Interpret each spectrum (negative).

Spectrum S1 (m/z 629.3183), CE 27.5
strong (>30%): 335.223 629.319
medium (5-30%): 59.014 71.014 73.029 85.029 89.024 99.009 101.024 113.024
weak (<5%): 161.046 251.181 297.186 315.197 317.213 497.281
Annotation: Ion C31H49O13-, likely [M-H]- of C31H50O13; structure open. Likely class: Prenol lipids. Confidence 0.99.
Peak assignments: m/z 59.014 C2H3O2- | m/z 71.014 C3H3O2- | m/z 73.029 C3H5O2- | m/z 85.029 C4H5O2- | m/z 89.024 C3H5O3- | m/z 99.009 C4H3O3- | m/z 101.024 C4H5O3- | m/z 113.024 C5H5O3- | m/z 251.181 C19H23- | m/z 317.213 C20H29O3- | m/z 335.223 C20H31O4- | m/z 629.319 C31H49O13- precursor
Possible structures for C31H50O13 [M-H]- (probability): CC1(C(=O)O)CCCC2(C)C3CCC4CC3(CCC12)CC4(CO)OC1OC(COC2OCC(O)(CO)C2O)C(O)C(O)C1O (in silico) (0.12) | something else (0.88)

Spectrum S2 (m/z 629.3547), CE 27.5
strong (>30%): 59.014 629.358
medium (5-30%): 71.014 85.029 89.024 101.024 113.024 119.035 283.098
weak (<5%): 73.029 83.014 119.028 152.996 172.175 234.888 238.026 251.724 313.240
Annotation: Composition C32H53O12-; not identified further. Confidence 0.99.
Peak assignments: m/z 59.014 C2H3O2- | m/z 71.014 C3H3O2- | m/z 73.029 C3H5O2- | m/z 85.029 C4H5O2- | m/z 89.024 C3H5O3- | m/z 101.024 C4H5O3- | m/z 113.024 C5H5O3- | m/z 119.035 C4H7O4- | m/z 283.098 C17H15O4- | m/z 629.358 C32H53O12- precursor

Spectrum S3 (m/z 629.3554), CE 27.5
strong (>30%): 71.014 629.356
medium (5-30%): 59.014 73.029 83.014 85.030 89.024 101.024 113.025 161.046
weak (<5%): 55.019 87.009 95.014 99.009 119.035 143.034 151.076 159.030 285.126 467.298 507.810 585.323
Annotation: Ion C32H53O12-, likely [M-H]- of C32H54O12; structure open. Confidence 0.97.
Peak assignments: m/z 55.019 C3H3O- | m/z 59.014 C2H3O2- | m/z 71.014 C3H3O2- | m/z 73.029 C3H5O2- | m/z 83.014 C4H3O2- | m/z 85.030 C4H5O2- | m/z 87.009 C3H3O3- | m/z 89.024 C3H5O3- | m/z 95.014 C5H3O2- | m/z 99.009 C4H3O3- | m/z 101.024 C4H5O3- | m/z 113.025 C5H5O3- | m/z 119.035 C4H7O4- | m/z 143.034 C6H7O4- | m/z 151.076 C9H11O2- | m/z 159.030 C6H7O5- | m/z 161.046 C6H9O5- | m/z 629.356 C32H53O12- precursor

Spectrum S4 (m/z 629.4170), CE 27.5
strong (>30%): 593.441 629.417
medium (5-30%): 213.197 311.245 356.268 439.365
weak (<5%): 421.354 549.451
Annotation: Unknown.

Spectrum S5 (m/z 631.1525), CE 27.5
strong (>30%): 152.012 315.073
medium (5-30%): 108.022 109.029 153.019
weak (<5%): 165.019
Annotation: Possibly a dimer, [2M-H]-, monomer C13H16O9 (ion C26H31O18-).
Peak assignments: m/z 108.022 C6H4O2-• | m/z 109.029 C6H5O2- | m/z 152.012 C7H4O4-• | m/z 153.019 C7H5O4- | m/z 315.073 C13H15O9-

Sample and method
Source given for the study: Coptis chinensis
MS platform: Q Exactive
Dataset: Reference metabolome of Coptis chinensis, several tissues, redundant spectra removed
